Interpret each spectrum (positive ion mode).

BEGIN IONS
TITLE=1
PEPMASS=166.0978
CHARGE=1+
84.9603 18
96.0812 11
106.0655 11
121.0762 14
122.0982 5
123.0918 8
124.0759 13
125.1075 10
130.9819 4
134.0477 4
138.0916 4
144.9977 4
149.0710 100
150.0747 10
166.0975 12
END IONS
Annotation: Likely formula C8H11N3O ([M+H]+, ion C8H12N3O+). Elutes at 0.3 min.
Fragment ions: 166.0975: C8H12N3O+ (precursor); 149.0710: C8H9N2O+; 124.0759: C7H10NO+; 123.0918: C7H11N2+; 121.0762: C7H9N2+; 106.0655: C7H8N+; 96.0812: C6H10N+
Chance of each structure for C8H11N3O [M+H]+: (3-amino-4-methylphenyl)urea, Cc1ccc(NC(N)=O)cc1N, p=17%; (5-amino-2-methylphenyl)urea, Cc1ccc(N)cc1NC(N)=O, p=3%; something else, p=80%

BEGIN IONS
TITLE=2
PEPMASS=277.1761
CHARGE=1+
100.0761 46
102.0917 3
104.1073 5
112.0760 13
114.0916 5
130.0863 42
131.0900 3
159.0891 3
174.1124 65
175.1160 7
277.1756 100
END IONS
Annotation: Likely formula C12H24N2O5 ([M+H]+, ion C12H25N2O5+). Likely class: Oxazinanes. Elutes at 0.3 min.
Fragment ions: 277.1756: C12H25N2O5+ (precursor); 174.1124: C8H16NO3+; 130.0863: C6H12NO2+; 114.0916: C6H12NO+; 112.0760: C6H10NO+; 104.1073: C5H14NO+; 102.0917: C5H12NO+; 100.0761: C5H10NO+
Chance of each structure for C12H24N2O5 [M+H]+: [O-][N+]1(CCOCC[N+]2([O-])CCOCC2)CCOCC1 (in silico), p=15%; 4-[2-(2-morpholin-4-yloxyethoxy)ethoxy]morpholine, C(CON1CCOCC1)OCCON1CCOCC1, p=4%; something else, p=81%

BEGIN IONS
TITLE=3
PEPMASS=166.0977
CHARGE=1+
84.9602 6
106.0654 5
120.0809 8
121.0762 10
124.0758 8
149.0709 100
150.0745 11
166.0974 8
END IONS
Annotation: Likely formula C8H11N3O ([M+H]+, ion C8H12N3O+). Elutes at 0.4 min.
Fragment ions: 166.0974: C8H12N3O+ (precursor); 149.0709: C8H9N2O+; 124.0758: C7H10NO+; 121.0762: C7H9N2+; 106.0654: C7H8N+
Chance of each structure for C8H11N3O [M+H]+: (3-amino-4-methylphenyl)urea, Cc1ccc(NC(N)=O)cc1N, p=25%; (5-amino-2-methylphenyl)urea, Cc1ccc(N)cc1NC(N)=O, p=11%; (3-amino-2-methylphenyl)urea, Cc1c(N)cccc1NC(N)=O, p=3%; something else, p=61%

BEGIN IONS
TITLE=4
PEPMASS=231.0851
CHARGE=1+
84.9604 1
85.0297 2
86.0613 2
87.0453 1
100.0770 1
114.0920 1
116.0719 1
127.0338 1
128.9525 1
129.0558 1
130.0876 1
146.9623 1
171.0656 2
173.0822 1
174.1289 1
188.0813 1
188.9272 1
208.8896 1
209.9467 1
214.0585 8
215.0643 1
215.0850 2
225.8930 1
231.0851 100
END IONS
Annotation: The ion is C9H12N4NaO2+. Another ion of the same compound would help confirm this. Elutes at 0.4 min.
Fragment ions: 231.0851: C9H12N4NaO2+ (precursor); 214.0585: C9H9N3NaO2+; 188.0813: C8H11N3NaO+; 171.0656: C7H8N4Na+; 116.0719: C5H10NO2+; 114.0920: C6H12NO+; 100.0770: C5H10NO+; 87.0453: C4H7O2+; 86.0613: C4H8NO+; 85.0297: C4H5O2+

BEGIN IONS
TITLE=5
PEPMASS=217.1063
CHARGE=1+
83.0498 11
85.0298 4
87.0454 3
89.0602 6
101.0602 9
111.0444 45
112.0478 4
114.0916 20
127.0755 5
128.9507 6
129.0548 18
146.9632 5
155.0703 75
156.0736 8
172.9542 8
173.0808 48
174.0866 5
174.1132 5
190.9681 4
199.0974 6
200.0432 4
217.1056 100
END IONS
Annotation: The ion is C10H17O5+. Elutes at 0.5 min.
Fragment ions: 217.1056: C10H17O5+ (precursor); 199.0974: C10H15O4+; 129.0548: C6H9O3+; 127.0755: C7H11O2+; 111.0444: C6H7O2+; 101.0602: C5H9O2+; 89.0602: C4H9O2+; 87.0454: C4H7O2+; 85.0298: C4H5O2+; 83.0498: C5H7O+

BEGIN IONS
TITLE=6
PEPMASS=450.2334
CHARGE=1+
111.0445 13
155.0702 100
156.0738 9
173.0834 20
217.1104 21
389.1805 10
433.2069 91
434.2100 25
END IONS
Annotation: The ion is C20H36NO10+. Likely class: Carboxylic acids and derivatives. Elutes at 0.5 min.
Fragment ions: 433.2069: C20H33O10+; 389.1805: C18H29O9+; 111.0445: C6H7O2+

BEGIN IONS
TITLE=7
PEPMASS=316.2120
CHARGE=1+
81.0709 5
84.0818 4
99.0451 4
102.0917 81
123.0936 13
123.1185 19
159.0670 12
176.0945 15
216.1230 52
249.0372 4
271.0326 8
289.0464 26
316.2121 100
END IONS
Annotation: Likely formula C16H29NO5 ([M+H]+, ion C16H30NO5+). Elutes at 0.5 min.
Fragment ions: 316.2121: C16H30NO5+ (precursor); 216.1230: C10H18NO4+; 159.0670: C7H11O4+; 123.1185: C9H15+; 102.0917: C5H12NO+; 99.0451: C5H7O2+; 84.0818: C5H10N+; 81.0709: C6H9+
Chance of each structure for C16H29NO5 [M+H]+: COC(=O)CCC(=O)OCCN1C(C)(C)CC(O)CC1(C)C, p=37%; C=C(CC(=O)OC)OOCCN1C(C)(C)CC(O)CC1(C)C, p=4%; CC1(C)CC(O)CC(C)(C)N1CCOC(=O)CCCC(=O)O (in silico), p=3%; something else, p=56%

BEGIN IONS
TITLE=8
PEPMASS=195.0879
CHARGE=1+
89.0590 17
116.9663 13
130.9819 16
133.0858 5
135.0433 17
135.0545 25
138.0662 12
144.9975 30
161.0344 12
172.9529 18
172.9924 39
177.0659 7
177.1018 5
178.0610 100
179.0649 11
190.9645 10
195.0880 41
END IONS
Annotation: The ion is C8H11N4O2+. Elutes at 0.5 min.
Fragment ions: 195.0880: C8H11N4O2+ (precursor); 178.0610: C8H8N3O2+; 138.0662: C6H8N3O+; 135.0545: C7H7N2O+

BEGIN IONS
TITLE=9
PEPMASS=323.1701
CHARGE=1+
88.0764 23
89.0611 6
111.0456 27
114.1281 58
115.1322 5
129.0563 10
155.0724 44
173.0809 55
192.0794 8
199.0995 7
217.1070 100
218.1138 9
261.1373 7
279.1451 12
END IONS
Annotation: The ion is C14H27O8+. Likely class: Fatty Acyls. Elutes at 0.6 min.
Fragment ions: 279.1451: C12H23O7+; 217.1070: C10H17O5+; 129.0563: C6H9O3+; 111.0456: C6H7O2+; 89.0611: C4H9O2+

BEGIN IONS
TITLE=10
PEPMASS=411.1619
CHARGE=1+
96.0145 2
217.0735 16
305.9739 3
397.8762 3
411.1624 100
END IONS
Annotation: The ion is C18H28NaO9+. Likely class: Carboxylic acids and derivatives. Another ion of the same compound would help confirm this. Elutes at 0.6 min.
Fragment ions: 411.1624: C18H28NaO9+ (precursor); 217.0735: C9H13O6+

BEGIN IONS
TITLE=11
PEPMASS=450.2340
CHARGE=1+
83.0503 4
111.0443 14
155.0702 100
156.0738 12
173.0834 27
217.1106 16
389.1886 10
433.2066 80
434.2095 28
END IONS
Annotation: The ion is C20H36NO10+. Likely class: Carboxylic acids and derivatives. Elutes at 0.6 min.
Fragment ions: 433.2066: C20H33O10+; 111.0443: C6H7O2+; 83.0503: C5H7O+

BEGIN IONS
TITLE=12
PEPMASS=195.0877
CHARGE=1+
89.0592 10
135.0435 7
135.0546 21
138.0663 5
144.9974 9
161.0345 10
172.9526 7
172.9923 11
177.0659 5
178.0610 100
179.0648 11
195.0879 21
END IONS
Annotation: The ion is C8H11N4O2+. Elutes at 0.6 min.
Fragment ions: 195.0879: C8H11N4O2+ (precursor); 178.0610: C8H8N3O2+; 138.0663: C6H8N3O+; 135.0546: C7H7N2O+
Chance of each structure for C8H10N4O2 [M+H]+: [3-(carbamoylamino)phenyl]urea, NC(=O)Nc1cccc(NC(N)=O)c1, p=38%; 3-(2-carbamoylhydrazinyl)benzamide, NC(=O)NNc1cccc(C(N)=O)c1, p=4%; something else, p=58%

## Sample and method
Organism: Homo sapiens
Acquired on: Q Exactive
Preparation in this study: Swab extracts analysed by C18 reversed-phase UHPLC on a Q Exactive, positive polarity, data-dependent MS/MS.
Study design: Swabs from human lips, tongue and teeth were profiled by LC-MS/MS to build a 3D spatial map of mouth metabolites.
Method: C18 RP-UHPLC, Q Exactive, positive mode
Material: mouth swab
Project: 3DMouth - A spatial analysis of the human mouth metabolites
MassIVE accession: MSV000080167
